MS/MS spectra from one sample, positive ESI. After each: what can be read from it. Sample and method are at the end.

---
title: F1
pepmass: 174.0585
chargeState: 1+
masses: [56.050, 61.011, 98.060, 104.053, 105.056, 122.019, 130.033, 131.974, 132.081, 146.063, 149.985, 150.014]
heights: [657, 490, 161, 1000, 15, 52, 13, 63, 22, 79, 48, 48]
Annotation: Neutral formula C7H13NO3S ([M+H-H2O]+); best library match N-acetyl-dl-methionine, SMILES CSCCC(NC(C)=O)C(=O)O. Retention time: 62 s.

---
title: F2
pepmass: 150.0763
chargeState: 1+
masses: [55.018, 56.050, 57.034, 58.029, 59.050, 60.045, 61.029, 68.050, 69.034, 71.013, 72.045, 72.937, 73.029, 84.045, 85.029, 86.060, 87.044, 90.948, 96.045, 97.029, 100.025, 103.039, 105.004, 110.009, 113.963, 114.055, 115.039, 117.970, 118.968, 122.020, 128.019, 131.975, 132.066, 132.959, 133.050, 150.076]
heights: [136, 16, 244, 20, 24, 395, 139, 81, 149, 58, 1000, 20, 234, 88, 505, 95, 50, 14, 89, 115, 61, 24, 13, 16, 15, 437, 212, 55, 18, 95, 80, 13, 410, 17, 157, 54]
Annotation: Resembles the [M+H-H2O]+ spectrum of Glucosamine (NC1C(O)OC(CO)C(O)C1O, m/z 162.0761); the precursor differs by -C. That gives C5H12NO4+. The formula is firmer than the structure. Retention time: 16 s.

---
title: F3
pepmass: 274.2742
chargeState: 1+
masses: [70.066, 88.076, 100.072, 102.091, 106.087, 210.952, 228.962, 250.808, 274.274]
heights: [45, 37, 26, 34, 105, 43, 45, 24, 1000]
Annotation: The ion is C16H36NO2+. Estimated probability 1.00. Retention time: 357 s.
Chance of each structure: Palmitic acid, CCCCCCCCCCCCCCCC(=O)O as [M+NH4]+ (30%) | Lauryldiethanolamine, CCCCCCCCCCCCN(CCO)CCO as [M+H]+ (24%) | Methyl pentadecanoate, CCCCCCCCCCCCCCC(=O)OC as [M+NH4]+ (3%) | not listed (43%)

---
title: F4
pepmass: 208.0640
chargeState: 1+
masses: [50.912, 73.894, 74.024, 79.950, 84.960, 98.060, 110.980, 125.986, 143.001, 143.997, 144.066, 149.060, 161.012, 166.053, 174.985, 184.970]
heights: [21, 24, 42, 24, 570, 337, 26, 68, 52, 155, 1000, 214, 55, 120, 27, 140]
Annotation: The ion is C7H14NO4S+. This ion alone may not settle the call. Estimated probability 0.90. Retention time: 21 s.

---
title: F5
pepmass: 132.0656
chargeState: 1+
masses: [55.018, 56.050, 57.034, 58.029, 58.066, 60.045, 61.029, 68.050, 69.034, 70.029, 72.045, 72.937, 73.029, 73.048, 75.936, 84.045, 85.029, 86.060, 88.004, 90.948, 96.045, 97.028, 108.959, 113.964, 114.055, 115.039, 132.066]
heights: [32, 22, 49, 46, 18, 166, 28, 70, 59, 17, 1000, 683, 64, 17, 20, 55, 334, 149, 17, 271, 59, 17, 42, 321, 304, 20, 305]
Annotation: The ion is C5H10NO3+. May be an in-source fragment. Estimated probability 1.00. Co-elutes with F2, which gives this ion as a fragment: possibly formed in the source. Retention time: 16 s.

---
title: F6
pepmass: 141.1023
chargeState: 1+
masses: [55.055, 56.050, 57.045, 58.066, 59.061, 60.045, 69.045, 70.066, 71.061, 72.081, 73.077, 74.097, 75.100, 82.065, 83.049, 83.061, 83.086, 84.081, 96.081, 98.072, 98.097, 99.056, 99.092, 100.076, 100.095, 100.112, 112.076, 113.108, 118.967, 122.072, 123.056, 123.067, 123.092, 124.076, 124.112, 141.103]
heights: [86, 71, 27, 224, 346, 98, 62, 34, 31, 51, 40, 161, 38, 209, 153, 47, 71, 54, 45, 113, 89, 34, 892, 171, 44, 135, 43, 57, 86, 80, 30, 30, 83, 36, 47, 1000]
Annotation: The ion is C7H13N2O+. Estimated probability 1.00. Retention time: 708 s.

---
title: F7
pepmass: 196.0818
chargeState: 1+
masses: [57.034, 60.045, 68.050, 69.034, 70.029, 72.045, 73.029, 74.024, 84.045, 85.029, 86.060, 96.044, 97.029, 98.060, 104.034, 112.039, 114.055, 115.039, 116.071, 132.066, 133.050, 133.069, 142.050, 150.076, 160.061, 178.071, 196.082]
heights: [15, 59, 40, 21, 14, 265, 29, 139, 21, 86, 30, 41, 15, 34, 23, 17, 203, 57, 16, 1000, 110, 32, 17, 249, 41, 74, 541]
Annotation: [M+H]+, C6H13NO6, NC(C(=O)O)C(O)C(O)C(O)CO, Glucosaminate [level 2]. Retention time: 15 s.

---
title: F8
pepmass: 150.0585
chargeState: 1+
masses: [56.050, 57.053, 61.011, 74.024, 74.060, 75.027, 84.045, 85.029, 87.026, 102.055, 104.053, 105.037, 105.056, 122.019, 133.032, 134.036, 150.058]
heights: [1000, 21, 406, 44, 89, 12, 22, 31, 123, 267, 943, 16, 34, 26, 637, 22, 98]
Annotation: Methionine, C5H11NO2S, [M+H]+, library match (level 2). SMILES CSCCC(N)C(=O)O No standard was run, so an isomer is possible. Retention time: 61 s.

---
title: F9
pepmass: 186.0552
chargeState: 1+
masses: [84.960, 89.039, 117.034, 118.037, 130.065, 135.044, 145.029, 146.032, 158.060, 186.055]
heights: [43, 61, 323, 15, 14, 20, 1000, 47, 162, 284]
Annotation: The ion is C11H8NO2+. Estimated probability 1.00. Retention time: 174 s.

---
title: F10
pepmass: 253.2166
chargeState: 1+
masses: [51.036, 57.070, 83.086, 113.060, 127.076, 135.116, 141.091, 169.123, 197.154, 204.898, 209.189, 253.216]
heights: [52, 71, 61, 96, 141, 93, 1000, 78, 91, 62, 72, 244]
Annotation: The ion is C16H29O2+. Estimated probability 0.99. Retention time: 329 s.

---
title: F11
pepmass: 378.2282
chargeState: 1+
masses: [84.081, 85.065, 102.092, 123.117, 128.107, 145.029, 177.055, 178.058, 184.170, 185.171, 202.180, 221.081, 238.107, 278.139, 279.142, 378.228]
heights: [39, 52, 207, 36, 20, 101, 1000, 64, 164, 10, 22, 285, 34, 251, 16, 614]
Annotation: The ion is C21H32NO5+. Estimated probability 1.00. Retention time: 181 s.

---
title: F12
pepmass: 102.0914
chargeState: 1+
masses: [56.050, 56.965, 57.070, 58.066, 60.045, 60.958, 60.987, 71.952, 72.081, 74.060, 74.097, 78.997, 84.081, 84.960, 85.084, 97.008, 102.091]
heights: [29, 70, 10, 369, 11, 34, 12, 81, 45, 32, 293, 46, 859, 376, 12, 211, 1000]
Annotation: The ion is C5H12NO+. May be an in-source fragment. Estimated probability 0.99. Retention time: 20 s.

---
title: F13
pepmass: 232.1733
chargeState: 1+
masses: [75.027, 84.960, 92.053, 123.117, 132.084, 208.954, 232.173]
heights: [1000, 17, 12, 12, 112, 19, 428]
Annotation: C12H26NOS+; most likely C12H25NOS as [M+H]+. No structure assigned. Estimated probability 0.85. Retention time: 53 s.
Chance of each structure for C12H25NOS [M+H]+: CSCCN1C(C)(C)CC(O)CC1(C)C (in silico) (15%) | not listed (85%)

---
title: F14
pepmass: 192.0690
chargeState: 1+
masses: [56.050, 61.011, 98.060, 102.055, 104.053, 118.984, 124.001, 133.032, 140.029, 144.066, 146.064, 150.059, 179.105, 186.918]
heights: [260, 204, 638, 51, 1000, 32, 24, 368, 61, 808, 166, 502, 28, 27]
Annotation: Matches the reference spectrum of N-acetyl-dl-methionine. Formula C7H13NO3S, ion [M+H]+, structure CSCCC(NC(C)=O)C(=O)O. The isomer CCCC(=O)NC(CS)C(=O)O fits about as well. Retention time: 61 s.

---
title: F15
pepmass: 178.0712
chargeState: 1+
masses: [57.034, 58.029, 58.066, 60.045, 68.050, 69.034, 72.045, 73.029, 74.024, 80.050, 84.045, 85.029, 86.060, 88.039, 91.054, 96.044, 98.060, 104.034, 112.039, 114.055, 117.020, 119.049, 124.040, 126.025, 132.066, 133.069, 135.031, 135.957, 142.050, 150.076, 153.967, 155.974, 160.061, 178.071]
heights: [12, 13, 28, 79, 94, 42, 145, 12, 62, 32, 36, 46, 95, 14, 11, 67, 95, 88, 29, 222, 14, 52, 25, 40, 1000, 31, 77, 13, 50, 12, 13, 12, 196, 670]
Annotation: C6H12NO5+; most likely C6H11NO5 as [M+H]+. No structure assigned. Estimated probability 0.95. Retention time: 16 s.

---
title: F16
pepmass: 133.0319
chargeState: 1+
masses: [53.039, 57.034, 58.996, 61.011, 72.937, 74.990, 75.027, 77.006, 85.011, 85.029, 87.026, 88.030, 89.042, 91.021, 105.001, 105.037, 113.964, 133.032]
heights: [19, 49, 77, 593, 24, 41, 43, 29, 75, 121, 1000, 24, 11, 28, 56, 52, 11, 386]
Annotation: The ion is C5H9O2S+. Class: Lactones. May be an in-source fragment. Estimated probability 1.00. Retention time: 62 s.

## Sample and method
Instrument: Q Exactive
Sample: material: Sigma chemical standard mixture; method: C18 reversed-phase UHPLC, Q Exactive, LC-MS/MS; run type: standard
Data set: ONR - Primary - Standards
